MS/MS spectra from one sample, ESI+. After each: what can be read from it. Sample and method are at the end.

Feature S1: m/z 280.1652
163.1229:100[C10H15N2+ loss of C4H7NO3] 164.1262:4 180.1494:21[C10H18N3+ loss of C4H4O3] 262.1549:28[C14H20N3O2+ loss of H2O] 280.1655:100[C14H22N3O3+ (precursor)]
-> C14H22N3O3+; most likely C14H21N3O3 as [M+H]+. No structure assigned. Retention 2.4 min.

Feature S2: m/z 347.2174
128.1068:100[C7H14NO+] 129.1100:3 132.1017:20[C6H14NO2+] 156.1018:25[C8H14NO2+ loss of C8H17NO4] 174.1123:31[C8H16NO3+ loss of C8H15NO3]
-> The ion is C16H31N2O6+. Class: Carboxylic acids and derivatives. Retention 2.1 min.
Chance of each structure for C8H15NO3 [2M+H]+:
  0.30 N-acetyl-l-leucine, CC(=O)NC(CC(C)C)C(=O)O
  0.20 N-Acetyl-allo-isoleucine, CCC(C)C(NC(C)=O)C(=O)O
  0.17 N-acetyl-d-norleucine, CCCCC(NC(C)=O)C(=O)O
  0.33 something else

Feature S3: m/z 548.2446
110.0712:100[C5H8N3+] 116.0705:4 120.0808:3 129.1022:12[C6H13N2O+] 132.1018:4[C6H14NO2+] 156.0766:7[C6H10N3O2+] 209.0556:13[C9H9N2O4+] 209.1031:10 223.1553:8[C11H19N4O+] 227.1137:42 229.1547:3 245.1131:4[C10H17N2O5+] 251.1502:4 340.1985:5 431.2035:30[C20H27N6O5+ loss of C4H7NO3] 432.2071:4 441.1871:3 459.1986:33[C21H27N6O6+ loss of C3H7NO2] 460.2028:5 477.2090:10[C21H29N6O7+ loss of C3H5NO] 530.2354:7[C24H32N7O7+ loss of H2O] 548.2460:43[C24H34N7O8+ (precursor)]
-> C24H34N7O8+; most likely C24H33N7O8 as [M+H]+. No structure assigned. Class: Polypeptides. Retention 2.1 min.

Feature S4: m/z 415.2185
102.0550:12[C4H8NO2+] 110.0714:7[C5H8N3+] 116.0706:10[C5H10NO2+] 127.0866:86[C6H11N2O+] 129.1022:10[C6H13N2O+] 132.1019:8[C6H14NO2+] 155.0815:100[C7H11N2O2+] 156.0770:7[C6H10N3O2+] 187.0714:7[C7H11N2O4+] 197.1284:24[C10H17N2O2+] 215.1390:10[C10H19N2O3+] 227.0663:14[C9H11N2O5+ loss of C9H20N2O2] 227.1025:12[C10H15N2O4+ loss of C8H16N2O3] 229.1547:23[C11H21N2O3+ loss of C7H10N2O4] 243.1340:21[C11H19N2O4+ loss of C7H12N2O3] 256.1292:18[C11H18N3O4+ loss of C7H13NO3] 266.1136:8[C12H16N3O4+ loss of C6H15NO3] 284.1241:57[C12H18N3O5+ loss of C6H13NO2] 358.1982:7[C16H28N3O6+ loss of C2H3NO] 369.2136:7[C17H29N4O5+ loss of CH2O2] 397.2076:7[C18H29N4O6+ loss of H2O] 415.2170:8[C18H31N4O7+ (precursor)]
-> C18H31N4O7+; most likely C18H30N4O7 as [M+H]+. No structure assigned. Class: Polypeptides. Retention 1.8 min.

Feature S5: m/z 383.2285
116.0705:24[C5H10NO2+] 127.0865:35[C6H11N2O+] 155.0814:100[C7H11N2O2+] 156.0848:3 173.0921:2 211.1076:3 229.1547:4 240.1705:23[C12H22N3O2+ loss of C6H9NO3] 249.0869:4 268.1655:26[C13H22N3O3+ loss of C5H9NO2]
-> C18H31N4O5+; most likely C18H30N4O5 as [M+H]+. No structure assigned. Class: Polypeptides. Retention 2.1 min.
Chance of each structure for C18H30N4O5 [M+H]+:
  0.16 CCC(C)C(NC(=O)C1CCCN1C(=O)CN)C(=O)N1CCCC1C(=O)O
  0.04 CC(C)CC(NC(=O)C1CCCN1C(=O)CN)C(=O)N1CCCC1C(=O)O (in silico)
  0.80 something else

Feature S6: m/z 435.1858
102.0548:4[C4H8NO2+] 110.0712:7[C5H8N3+] 116.0706:11[C5H10NO2+] 120.0807:12[C8H10N+] 127.0866:9[C6H11N2O+] 128.1070:17[C7H14NO+] 129.1021:14[C6H13N2O+] 132.1018:10[C6H14NO2+] 136.0757:71[C8H10NO+] 156.1020:4[C8H14NO2+] 165.0546:31[C9H9O3+] 174.1124:9[C8H16NO3+] 182.0811:74[C9H12NO3+] 192.0324:7 193.0971:23[C10H13N2O2+] 197.0920:100[C9H13N2O3+] 197.1284:5[C10H17N2O2+] 205.0971:4[C11H13N2O2+] 239.1025:34[C11H15N2O4+ loss of C9H12N2O3] 254.1135:23[C11H16N3O4+ loss of C9H11NO3] 263.1390:18[C14H19N2O3+ loss of C6H8N2O4] 417.1759:9[C20H25N4O6+ loss of H2O]
-> C20H27N4O7+; most likely C20H26N4O7 as [M+H]+. No structure assigned. Retention 2.1 min.

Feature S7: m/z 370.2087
100.0394:2[C4H6NO2+] 110.0713:3[C5H8N3+] 116.0703:3[C5H10NO2+] 120.0807:2[C8H10N+] 129.1022:4[C6H13N2O+] 136.0757:2 160.0717:2[C5H10N3O3+] 182.1653:2[C10H20N3+ loss of C6H8N2O5] 183.1127:1 183.1492:4[C10H19N2O+ loss of C6H9N3O4] 195.1491:2[C11H19N2O+ loss of C5H9N3O4] 210.1602:3[C11H20N3O+ loss of C5H8N2O4] 211.1440:40[C11H19N2O2+ loss of C5H9N3O3] 212.1476:2 253.1658:14[C12H21N4O2+ loss of C4H7NO3] 270.1924:26[C12H24N5O2+ loss of C4H4O3] 271.1953:2 339.1169:2 352.1981:12[C16H26N5O4+ loss of H2O] 353.1818:4[C16H25N4O5+ loss of NH3] 353.2017:2 370.2086:100[C16H28N5O5+ (precursor)]
-> C16H28N5O5+; most likely C16H27N5O5 as [M+H]+. No structure assigned. Retention 1.8 min.

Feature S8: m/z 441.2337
116.0705:12[C5H10NO2+] 169.1335:64[C9H17N2O+] 170.1367:3 183.1488:4 188.0708:6[C11H10NO2+] 197.1283:73[C10H17N2O2+] 198.1318:4 209.0919:4 211.1442:4[C11H19N2O2+] 213.1229:10[C10H17N2O3+] 227.1025:100[C10H15N2O4+] 228.1057:4 229.1188:7[C10H17N2O4+] 231.0970:4 245.1129:8[C10H17N2O5+ loss of C10H16N2O2] 308.1603:5[C15H22N3O4+ loss of C5H11NO3] 326.1708:60[C15H24N3O5+ loss of C5H9NO2] 327.1743:6 328.1504:7[C14H22N3O6+ loss of C6H11NO] 344.1811:5[C15H26N3O6+ loss of C5H7NO] 358.1388:4 441.2340:12[C20H33N4O7+ (precursor)]
-> C20H33N4O7+; most likely C20H32N4O7 as [M+H]+. No structure assigned. Class: Polypeptides. Retention 1.0 min.
Chance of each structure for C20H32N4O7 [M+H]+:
  0.22 CC(C)C(NC(=O)C1CCCN1)C(=O)NC(CCC(=O)O)C(=O)N1CCCC1C(=O)O (in silico)
  0.78 something else

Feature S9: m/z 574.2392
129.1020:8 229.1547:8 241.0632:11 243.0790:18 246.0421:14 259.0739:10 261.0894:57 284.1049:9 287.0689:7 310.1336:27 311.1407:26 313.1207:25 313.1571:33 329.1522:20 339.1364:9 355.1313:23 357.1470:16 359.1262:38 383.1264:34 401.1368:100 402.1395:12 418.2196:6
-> Unassigned. Retention 2.1 min.

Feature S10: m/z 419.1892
110.0713:3[C5H8N3+] 116.0704:2 120.0807:4[C8H10N+] 124.0867:2 127.0866:1 129.1022:5[C6H13N2O+] 136.0619:2 136.0757:1 155.0815:1 156.0768:1 166.0860:1 197.1284:1 207.1128:2 217.1338:1 272.1604:2 288.0955:2 306.1059:62[C12H17N3NaO5+ loss of C6H11NO] 307.1095:4 419.1899:100[C18H28N4NaO6+ (precursor)]
-> C18H28N4NaO6+; most likely C18H28N4O6 as [M+Na]+. No structure assigned. Retention 2.3 min.

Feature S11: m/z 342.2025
116.0705:2 132.1019:3 147.1239:3 182.1002:2 183.1126:5[C9H15N2O2+ loss of C7H13NO3] 183.1491:9[C10H19N2O+ loss of C6H9NO4] 197.1648:5[C11H21N2O+ loss of C5H7NO4] 211.1439:7[C11H19N2O2+ loss of C5H9NO3] 213.1232:3 225.1597:100[C12H21N2O2+ loss of C4H7NO3] 226.1634:6 229.1546:64[C11H21N2O3+ loss of C5H7NO2] 230.1578:3 242.1862:8[C12H24N3O2+ loss of C4H4O3] 279.1699:2 284.1028:6 291.0647:4 292.1526:2 296.1968:5[C15H26N3O3+ loss of CH2O2] 324.1917:57[C16H26N3O4+ loss of H2O] 325.1946:4 342.2018:3[C16H28N3O5+ (precursor)]
-> C16H28N3O5+; most likely C16H27N3O5 as [M+H]+. No structure assigned. Retention 2.4 min.

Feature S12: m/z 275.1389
104.0528:2 116.0706:14[C5H10NO2+ loss of C10H9NO] 120.0807:2[C8H10N+ loss of C7H9NO3] 123.0803:2[C8H11O+ loss of C7H8N2O2] 126.0549:2[C6H8NO2+ loss of C9H11NO] 131.0491:2[C9H7O+ loss of C6H12N2O2] 132.0808:6[C9H10N+ loss of C6H9NO3] 132.1019:4[C6H14NO2+ loss of C9H5NO] 162.0342:2 165.0544:1[C9H9O3+ loss of C6H10N2] 178.0862:11[C10H12NO2+ loss of C5H7NO] 179.0604:1[C12H7N2+ loss of C3H12O3] 182.1176:2[C10H16NO2+ loss of C5H3NO] 188.0708:3[C11H10NO2+ loss of C4H9NO] 201.1385:3[C13H17N2+ loss of C2H2O3] 202.0861:1[C12H12NO2+ loss of C3H7NO] 205.0975:1[C11H13N2O2+ loss of C4H6O] 228.1230:3 229.1347:3[C14H17N2O+ loss of CH2O2] 230.0807:1[C13H12NO3+ loss of C2H7N] 232.0966:3[C13H14NO3+ loss of C2H5N] 275.1389:100[C15H19N2O3+ (precursor)]
-> C15H19N2O3+; most likely C15H18N2O3 as [M+H]+. No structure assigned. Retention 2.1 min.

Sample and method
Sample origin: Streptomyces sp.
MS platform: Q Exactive
Time: 14 days
Medium: ISP-2 agar
Extract: methanol
Material: culture extract
Method: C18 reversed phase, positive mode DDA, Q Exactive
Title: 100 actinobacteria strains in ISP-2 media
